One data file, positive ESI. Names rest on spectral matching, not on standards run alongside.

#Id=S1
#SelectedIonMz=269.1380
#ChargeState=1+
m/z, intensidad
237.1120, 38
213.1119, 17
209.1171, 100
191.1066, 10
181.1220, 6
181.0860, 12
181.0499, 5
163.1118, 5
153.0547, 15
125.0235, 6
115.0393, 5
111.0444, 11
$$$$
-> Composition C14H21O5+; not identified further. Elutes at 10.0 min.
Peaks:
  m/z 237.1120 C13H17O4+
  m/z 213.1119 C11H17O4+
  m/z 209.1171 C12H17O3+
  m/z 191.1066 C12H15O2+
  m/z 181.1220 C11H17O2+
  m/z 181.0860 C10H13O3+
  m/z 181.0499 C9H9O4+
  m/z 163.1118 C11H15O+
  m/z 153.0547 C8H9O3+
  m/z 125.0235 C6H5O3+
  m/z 115.0393 C5H7O3+
  m/z 111.0444 C6H7O2+

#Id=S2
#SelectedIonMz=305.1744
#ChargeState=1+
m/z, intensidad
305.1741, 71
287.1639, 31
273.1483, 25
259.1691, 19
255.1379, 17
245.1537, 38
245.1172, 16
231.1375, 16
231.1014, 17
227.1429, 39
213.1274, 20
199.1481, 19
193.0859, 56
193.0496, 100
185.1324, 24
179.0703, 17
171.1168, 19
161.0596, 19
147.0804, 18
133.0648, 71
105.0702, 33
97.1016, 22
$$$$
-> Composition C18H25O4+; not identified further. Elutes at 9.7 min.
Peaks:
  m/z 305.1741 precursor
  m/z 287.1639 C18H23O3+
  m/z 273.1483 C17H21O3+
  m/z 259.1691 C17H23O2+
  m/z 255.1379 C17H19O2+
  m/z 245.1537 C16H21O2+
  m/z 245.1172 C15H17O3+
  m/z 231.1375 C15H19O2+
  m/z 231.1014 C14H15O3+
  m/z 227.1429 C16H19O+
  m/z 213.1274 C15H17O+
  m/z 199.1481 C15H19+
  m/z 193.0859 C11H13O3+
  m/z 193.0496 C10H9O4+
  m/z 185.1324 C14H17+
  m/z 179.0703 C10H11O3+
  m/z 171.1168 C13H15+
  m/z 161.0596 C10H9O2+
  m/z 147.0804 C10H11O+
  m/z 133.0648 C9H9O+
  m/z 105.0702 C8H9+
  m/z 97.1016 C7H13+

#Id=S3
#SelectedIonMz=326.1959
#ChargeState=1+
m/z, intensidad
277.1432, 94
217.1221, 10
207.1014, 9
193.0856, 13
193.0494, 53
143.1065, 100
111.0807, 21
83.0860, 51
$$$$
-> Ion C17H28NO5+, likely [M+NH4]+ of C17H24O5; structure open. Likely class: Benzene and substituted derivatives. Elutes at 9.8 min.
Possible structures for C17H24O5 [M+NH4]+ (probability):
  0.13 COC(=O)CCCC(C)(C)c1ccc(OCC(=O)OC)cc1
  0.87 not listed
Peaks:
  m/z 277.1432 C16H21O4+
  m/z 217.1221 C14H17O2+
  m/z 207.1014 C12H15O3+
  m/z 193.0856 C11H13O3+
  m/z 143.1065 C8H15O2+
  m/z 111.0807 C7H11O+
  m/z 83.0860 C6H11+

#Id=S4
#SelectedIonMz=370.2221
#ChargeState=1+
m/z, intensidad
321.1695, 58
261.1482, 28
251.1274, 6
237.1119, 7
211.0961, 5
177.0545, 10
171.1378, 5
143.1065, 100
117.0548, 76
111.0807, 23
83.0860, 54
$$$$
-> Ion C19H32NO6+, likely [M+NH4]+ of C19H28O6; structure open. Elutes at 9.9 min.
Peaks:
  m/z 321.1695 C18H25O5+
  m/z 261.1482 C16H21O3+
  m/z 251.1274 C14H19O4+
  m/z 237.1119 C13H17O4+
  m/z 211.0961 C11H15O4+
  m/z 177.0545 C10H9O3+
  m/z 171.1378 C10H19O2+
  m/z 143.1065 C8H15O2+
  m/z 117.0548 C5H9O3+
  m/z 111.0807 C7H11O+
  m/z 83.0860 C6H11+

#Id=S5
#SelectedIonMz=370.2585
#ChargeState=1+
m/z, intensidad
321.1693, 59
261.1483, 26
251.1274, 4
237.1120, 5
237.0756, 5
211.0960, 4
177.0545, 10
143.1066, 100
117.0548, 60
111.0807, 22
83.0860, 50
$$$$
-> Ion C20H36NO5+, likely [M+NH4]+ of C20H32O5; structure open. Elutes at 9.9 min.
Peaks:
  m/z 211.0960 C11H15O4+
  m/z 177.0545 C10H9O3+
  m/z 143.1066 C8H15O2+
  m/z 117.0548 C5H9O3+
  m/z 111.0807 C7H11O+
  m/z 83.0860 C6H11+

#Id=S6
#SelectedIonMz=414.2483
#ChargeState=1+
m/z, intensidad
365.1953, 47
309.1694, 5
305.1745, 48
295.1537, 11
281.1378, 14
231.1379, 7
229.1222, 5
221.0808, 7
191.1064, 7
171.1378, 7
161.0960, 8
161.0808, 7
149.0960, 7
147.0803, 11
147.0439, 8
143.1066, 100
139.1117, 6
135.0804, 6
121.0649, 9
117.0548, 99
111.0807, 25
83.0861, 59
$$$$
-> Ion C21H36NO7+, likely [M+NH4]+ of C21H32O7; structure open. Elutes at 9.9 min.
Peaks:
  m/z 365.1953 C20H29O6+
  m/z 309.1694 C17H25O5+
  m/z 305.1745 C18H25O4+
  m/z 295.1537 C16H23O5+
  m/z 281.1378 C15H21O5+
  m/z 221.0808 C12H13O4+
  m/z 191.1064 C12H15O2+
  m/z 171.1378 C10H19O2+
  m/z 161.0960 C11H13O+
  m/z 161.0808 C7H13O4+
  m/z 149.0960 C10H13O+
  m/z 147.0803 C10H11O+
  m/z 147.0439 C9H7O2+
  m/z 143.1066 C8H15O2+
  m/z 139.1117 C9H15O+
  m/z 135.0804 C9H11O+
  m/z 121.0649 C8H9O+
  m/z 117.0548 C5H9O3+
  m/z 111.0807 C7H11O+
  m/z 83.0861 C6H11+

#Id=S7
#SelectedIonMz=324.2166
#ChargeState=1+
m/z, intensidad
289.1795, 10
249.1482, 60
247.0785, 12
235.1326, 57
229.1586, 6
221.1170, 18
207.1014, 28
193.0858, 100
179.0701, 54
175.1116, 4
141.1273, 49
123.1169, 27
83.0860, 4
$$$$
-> Composition C18H30NO4+; not identified further. Likely class: Benzene and substituted derivatives. Elutes at 10.0 min.
Peaks:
  m/z 289.1795 C18H25O3+
  m/z 249.1482 C15H21O3+
  m/z 235.1326 C14H19O3+
  m/z 229.1586 C16H21O+
  m/z 221.1170 C13H17O3+
  m/z 207.1014 C12H15O3+
  m/z 193.0858 C11H13O3+
  m/z 179.0701 C10H11O3+
  m/z 175.1116 C12H15O+
  m/z 141.1273 C9H17O+
  m/z 123.1169 C9H15+
  m/z 83.0860 C6H11+

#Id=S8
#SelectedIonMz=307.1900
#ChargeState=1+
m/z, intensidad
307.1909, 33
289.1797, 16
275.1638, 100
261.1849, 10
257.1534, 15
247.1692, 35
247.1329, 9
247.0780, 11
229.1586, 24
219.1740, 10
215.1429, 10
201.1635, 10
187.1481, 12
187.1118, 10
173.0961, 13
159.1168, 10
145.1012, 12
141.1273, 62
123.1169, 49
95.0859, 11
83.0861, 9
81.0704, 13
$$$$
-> Composition C18H27O4+; not identified further. Elutes at 10.0 min.
Peaks:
  m/z 307.1909 precursor
  m/z 289.1797 C18H25O3+
  m/z 275.1638 C17H23O3+
  m/z 261.1849 C17H25O2+
  m/z 257.1534 C17H21O2+
  m/z 247.1692 C16H23O2+
  m/z 247.1329 C15H19O3+
  m/z 229.1586 C16H21O+
  m/z 219.1740 C15H23O+
  m/z 215.1429 C15H19O+
  m/z 201.1635 C15H21+
  m/z 187.1481 C14H19+
  m/z 187.1118 C13H15O+
  m/z 173.0961 C12H13O+
  m/z 159.1168 C12H15+
  m/z 145.1012 C11H13+
  m/z 141.1273 C9H17O+
  m/z 123.1169 C9H15+
  m/z 95.0859 C7H11+
  m/z 83.0861 C6H11+
  m/z 81.0704 C6H9+

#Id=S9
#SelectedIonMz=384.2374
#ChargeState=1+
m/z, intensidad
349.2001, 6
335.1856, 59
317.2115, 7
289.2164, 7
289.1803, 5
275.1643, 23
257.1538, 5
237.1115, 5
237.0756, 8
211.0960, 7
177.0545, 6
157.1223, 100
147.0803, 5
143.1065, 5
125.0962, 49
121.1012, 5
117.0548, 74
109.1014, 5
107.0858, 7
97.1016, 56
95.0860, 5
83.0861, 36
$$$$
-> Ion C20H34NO6+, likely [M+NH4]+ of C20H30O6; structure open. Elutes at 10.1 min.
Peaks:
  m/z 349.2001 C20H29O5+
  m/z 335.1856 C19H27O5+
  m/z 289.2164 C19H29O2+
  m/z 289.1803 C18H25O3+
  m/z 275.1643 C17H23O3+
  m/z 257.1538 C17H21O2+
  m/z 237.1115 C13H17O4+
  m/z 211.0960 C11H15O4+
  m/z 177.0545 C10H9O3+
  m/z 157.1223 C9H17O2+
  m/z 147.0803 C10H11O+
  m/z 143.1065 C8H15O2+
  m/z 125.0962 C8H13O+
  m/z 121.1012 C9H13+
  m/z 117.0548 C5H9O3+
  m/z 109.1014 C8H13+
  m/z 107.0858 C8H11+
  m/z 97.1016 C7H13+
  m/z 95.0860 C7H11+
  m/z 83.0861 C6H11+

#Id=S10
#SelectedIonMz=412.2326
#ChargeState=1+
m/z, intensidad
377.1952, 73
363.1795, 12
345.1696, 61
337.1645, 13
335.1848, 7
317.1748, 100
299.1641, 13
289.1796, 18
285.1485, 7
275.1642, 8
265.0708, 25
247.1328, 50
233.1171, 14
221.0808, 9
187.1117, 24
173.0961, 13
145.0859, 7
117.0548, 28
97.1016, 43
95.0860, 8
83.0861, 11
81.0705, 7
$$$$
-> Ion C21H34NO7+, likely [M+NH4]+ of C21H30O7; structure open. Elutes at 9.5 min.
Peaks:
  m/z 377.1952 C21H29O6+
  m/z 363.1795 C20H27O6+
  m/z 345.1696 C20H25O5+
  m/z 337.1645 C18H25O6+
  m/z 335.1848 C19H27O5+
  m/z 317.1748 C19H25O4+
  m/z 299.1641 C19H23O3+
  m/z 289.1796 C18H25O3+
  m/z 285.1485 C18H21O3+
  m/z 275.1642 C17H23O3+
  m/z 247.1328 C15H19O3+
  m/z 233.1171 C14H17O3+
  m/z 221.0808 C12H13O4+
  m/z 187.1117 C13H15O+
  m/z 173.0961 C12H13O+
  m/z 145.0859 C7H13O3+
  m/z 117.0548 C5H9O3+
  m/z 97.1016 C7H13+
  m/z 95.0860 C7H11+
  m/z 83.0861 C6H11+
  m/z 81.0705 C6H9+

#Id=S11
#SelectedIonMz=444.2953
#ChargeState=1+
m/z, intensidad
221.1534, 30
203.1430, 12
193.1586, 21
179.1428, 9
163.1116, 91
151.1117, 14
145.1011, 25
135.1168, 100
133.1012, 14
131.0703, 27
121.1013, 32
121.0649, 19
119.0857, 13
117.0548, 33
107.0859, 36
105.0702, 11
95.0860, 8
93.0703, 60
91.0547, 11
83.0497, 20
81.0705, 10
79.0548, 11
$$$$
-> Ion C23H42NO7+, likely [M+NH4]+ of C23H38O7; structure open. Elutes at 9.9 min.
Peaks:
  m/z 221.1534 C14H21O2+
  m/z 203.1430 C14H19O+
  m/z 193.1586 C13H21O+
  m/z 179.1428 C12H19O+
  m/z 163.1116 C11H15O+
  m/z 151.1117 C10H15O+
  m/z 145.1011 C11H13+
  m/z 135.1168 C10H15+
  m/z 133.1012 C10H13+
  m/z 131.0703 C6H11O3+
  m/z 121.1013 C9H13+
  m/z 121.0649 C8H9O+
  m/z 119.0857 C9H11+
  m/z 117.0548 C5H9O3+
  m/z 107.0859 C8H11+
  m/z 105.0702 C8H9+
  m/z 95.0860 C7H11+
  m/z 93.0703 C7H9+
  m/z 91.0547 C7H7+
  m/z 83.0497 C5H7O+
  m/z 81.0705 C6H9+
  m/z 79.0548 C6H7+

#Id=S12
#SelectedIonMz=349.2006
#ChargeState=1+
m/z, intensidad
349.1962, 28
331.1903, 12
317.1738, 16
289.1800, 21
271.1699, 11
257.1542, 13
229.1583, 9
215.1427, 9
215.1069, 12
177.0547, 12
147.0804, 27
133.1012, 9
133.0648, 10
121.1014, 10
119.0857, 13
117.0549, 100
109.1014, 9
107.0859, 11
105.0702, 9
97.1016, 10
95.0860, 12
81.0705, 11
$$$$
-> Composition C20H29O5+; not identified further. Elutes at 9.8 min.
Peaks:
  m/z 331.1903 C20H27O4+
  m/z 289.1800 C18H25O3+
  m/z 271.1699 C18H23O2+
  m/z 257.1542 C17H21O2+
  m/z 229.1583 C16H21O+
  m/z 215.1427 C15H19O+
  m/z 215.1069 C14H15O2+
  m/z 177.0547 C10H9O3+
  m/z 147.0804 C10H11O+
  m/z 133.1012 C10H13+
  m/z 133.0648 C9H9O+
  m/z 121.1014 C9H13+
  m/z 119.0857 C9H11+
  m/z 117.0549 C5H9O3+
  m/z 109.1014 C8H13+
  m/z 107.0859 C8H11+
  m/z 105.0702 C8H9+
  m/z 97.1016 C7H13+
  m/z 95.0860 C7H11+
  m/z 81.0705 C6H9+

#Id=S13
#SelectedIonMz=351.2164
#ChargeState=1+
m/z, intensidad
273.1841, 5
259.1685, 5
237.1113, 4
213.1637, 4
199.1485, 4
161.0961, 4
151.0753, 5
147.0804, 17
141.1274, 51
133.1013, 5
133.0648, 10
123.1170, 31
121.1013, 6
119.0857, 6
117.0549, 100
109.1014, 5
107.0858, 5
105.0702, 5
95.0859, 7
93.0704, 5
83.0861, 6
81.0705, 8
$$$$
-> Ion C20H31O5+, likely [M+H]+ of C20H30O5; structure open. Elutes at 10.2 min.
Peaks:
  m/z 259.1685 C17H23O2+
  m/z 237.1113 C13H17O4+
  m/z 213.1637 C16H21+
  m/z 199.1485 C15H19+
  m/z 161.0961 C11H13O+
  m/z 151.0753 C9H11O2+
  m/z 147.0804 C10H11O+
  m/z 141.1274 C9H17O+
  m/z 133.1013 C10H13+
  m/z 133.0648 C9H9O+
  m/z 123.1170 C9H15+
  m/z 121.1013 C9H13+
  m/z 119.0857 C9H11+
  m/z 117.0549 C5H9O3+
  m/z 109.1014 C8H13+
  m/z 107.0858 C8H11+
  m/z 105.0702 C8H9+
  m/z 95.0859 C7H11+
  m/z 93.0704 C7H9+
  m/z 83.0861 C6H11+
  m/z 81.0705 C6H9+

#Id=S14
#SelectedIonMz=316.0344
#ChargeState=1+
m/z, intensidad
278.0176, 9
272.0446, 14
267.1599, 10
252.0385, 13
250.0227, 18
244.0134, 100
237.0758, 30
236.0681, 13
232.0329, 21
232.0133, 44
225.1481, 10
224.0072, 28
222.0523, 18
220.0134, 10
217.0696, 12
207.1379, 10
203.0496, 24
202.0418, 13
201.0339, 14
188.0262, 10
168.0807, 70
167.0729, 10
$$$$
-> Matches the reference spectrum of Efavirenz. Formula C14H9ClF3NO2, ion [M+H]+, structure O=C1Nc2ccc(Cl)cc2C(C#CC2CC2)(C(F)(F)F)O1. (Benzoxazines). Elutes at 9.9 min.
Peaks:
  m/z 278.0176 C14H7ClF2NO+
  m/z 272.0446 C13H10ClF3N+
  m/z 252.0385 C13H9ClF2N+
  m/z 250.0227 C13H7ClF2N+
  m/z 244.0134 C11H6ClF3N+
  m/z 237.0758 C13H10F3N+•
  m/z 236.0681 C13H9F3N+
  m/z 232.0133 C10H6ClF3N+
  m/z 224.0072 C11H5ClF2N+
  m/z 222.0523 C12H7F3N+
  m/z 220.0134 C9H6ClF3N+
  m/z 217.0696 C13H9F2N+•
  m/z 202.0418 C12H9ClN+
  m/z 188.0262 C11H7ClN+
  m/z 168.0807 C12H10N+

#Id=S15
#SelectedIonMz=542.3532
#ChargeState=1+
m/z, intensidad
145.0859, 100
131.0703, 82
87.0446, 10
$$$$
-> Ion C25H52NO11+, likely [M+NH4]+ of C25H48O11; structure open. Elutes at 9.9 min.
Peaks:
  m/z 145.0859 C7H13O3+
  m/z 131.0703 C6H11O3+
  m/z 87.0446 C4H7O2+

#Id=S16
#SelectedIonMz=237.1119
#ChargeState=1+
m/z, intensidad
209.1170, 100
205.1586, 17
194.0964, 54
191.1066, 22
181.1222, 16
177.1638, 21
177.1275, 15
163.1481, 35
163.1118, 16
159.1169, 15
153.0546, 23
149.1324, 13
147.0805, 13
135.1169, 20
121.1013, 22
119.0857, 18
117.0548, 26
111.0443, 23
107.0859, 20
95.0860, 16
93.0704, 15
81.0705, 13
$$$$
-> Composition C13H17O4+; not identified further. Elutes at 10.0 min.
Peaks:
  m/z 209.1170 C12H17O3+
  m/z 191.1066 C12H15O2+
  m/z 181.1222 C11H17O2+
  m/z 163.1118 C11H15O+
  m/z 159.1169 C12H15+
  m/z 153.0546 C8H9O3+
  m/z 149.1324 C11H17+
  m/z 147.0805 C10H11O+
  m/z 135.1169 C10H15+
  m/z 121.1013 C9H13+
  m/z 119.0857 C9H11+
  m/z 117.0548 C5H9O3+
  m/z 111.0443 C6H7O2+
  m/z 107.0859 C8H11+
  m/z 95.0860 C7H11+
  m/z 93.0704 C7H9+
  m/z 81.0705 C6H9+

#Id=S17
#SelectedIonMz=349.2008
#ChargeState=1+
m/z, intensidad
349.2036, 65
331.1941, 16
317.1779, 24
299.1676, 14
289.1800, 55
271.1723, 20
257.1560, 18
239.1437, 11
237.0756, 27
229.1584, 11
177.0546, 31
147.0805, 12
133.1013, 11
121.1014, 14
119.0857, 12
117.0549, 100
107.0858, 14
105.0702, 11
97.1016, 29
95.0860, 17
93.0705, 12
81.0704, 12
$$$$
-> Unknown. Elutes at 9.7 min.

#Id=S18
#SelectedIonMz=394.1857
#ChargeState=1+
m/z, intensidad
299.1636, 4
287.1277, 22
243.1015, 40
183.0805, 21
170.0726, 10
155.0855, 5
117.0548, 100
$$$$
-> Ion C20H28NO7+, likely [M+NH4]+ of C20H24O7; structure open. Elutes at 9.5 min.
Peaks:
  m/z 299.1636 C19H23O3+
  m/z 287.1277 C17H19O4+
  m/z 243.1015 C15H15O3+
  m/z 183.0805 C13H11O+
  m/z 170.0726 C12H10O+•
  m/z 155.0855 C12H11+
  m/z 117.0548 C5H9O3+

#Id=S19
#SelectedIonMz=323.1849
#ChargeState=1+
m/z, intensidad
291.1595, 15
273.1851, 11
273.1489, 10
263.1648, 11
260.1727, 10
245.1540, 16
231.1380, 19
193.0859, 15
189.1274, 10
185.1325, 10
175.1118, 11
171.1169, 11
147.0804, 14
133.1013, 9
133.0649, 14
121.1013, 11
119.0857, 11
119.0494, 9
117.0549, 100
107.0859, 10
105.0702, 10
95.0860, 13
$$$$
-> Composition C18H27O5+; not identified further. Elutes at 9.7 min.
Peaks:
  m/z 291.1595 C17H23O4+
  m/z 273.1489 C17H21O3+
  m/z 263.1648 C16H23O3+
  m/z 245.1540 C16H21O2+
  m/z 231.1380 C15H19O2+
  m/z 193.0859 C11H13O3+
  m/z 189.1274 C13H17O+
  m/z 185.1325 C14H17+
  m/z 175.1118 C12H15O+
  m/z 171.1169 C13H15+
  m/z 147.0804 C10H11O+
  m/z 133.1013 C10H13+
  m/z 133.0649 C9H9O+
  m/z 121.1013 C9H13+
  m/z 119.0857 C9H11+
  m/z 119.0494 C8H7O+
  m/z 117.0549 C5H9O3+
  m/z 107.0859 C8H11+
  m/z 105.0702 C8H9+
  m/z 95.0860 C7H11+

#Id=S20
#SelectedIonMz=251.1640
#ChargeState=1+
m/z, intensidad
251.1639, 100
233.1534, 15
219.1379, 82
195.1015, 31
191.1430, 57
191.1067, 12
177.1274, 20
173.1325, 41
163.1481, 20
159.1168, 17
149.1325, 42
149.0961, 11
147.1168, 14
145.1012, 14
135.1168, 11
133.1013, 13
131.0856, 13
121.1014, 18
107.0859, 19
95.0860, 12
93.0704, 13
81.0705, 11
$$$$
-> Ion C15H23O3+, likely [M+H]+ of C15H22O3; structure open. Elutes at 9.6 min.
Peaks:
  m/z 251.1639 precursor
  m/z 233.1534 C15H21O2+
  m/z 219.1379 C14H19O2+
  m/z 195.1015 C11H15O3+
  m/z 191.1430 C13H19O+
  m/z 191.1067 C12H15O2+
  m/z 177.1274 C12H17O+
  m/z 173.1325 C13H17+
  m/z 163.1481 C12H19+
  m/z 159.1168 C12H15+
  m/z 149.1325 C11H17+
  m/z 149.0961 C10H13O+
  m/z 147.1168 C11H15+
  m/z 145.1012 C11H13+
  m/z 135.1168 C10H15+
  m/z 133.1013 C10H13+
  m/z 131.0856 C10H11+
  m/z 121.1014 C9H13+
  m/z 107.0859 C8H11+
  m/z 95.0860 C7H11+
  m/z 93.0704 C7H9+
  m/z 81.0705 C6H9+

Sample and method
Source given for the study: environmental samples
Mass spectrometer: Q Exactive
Preparation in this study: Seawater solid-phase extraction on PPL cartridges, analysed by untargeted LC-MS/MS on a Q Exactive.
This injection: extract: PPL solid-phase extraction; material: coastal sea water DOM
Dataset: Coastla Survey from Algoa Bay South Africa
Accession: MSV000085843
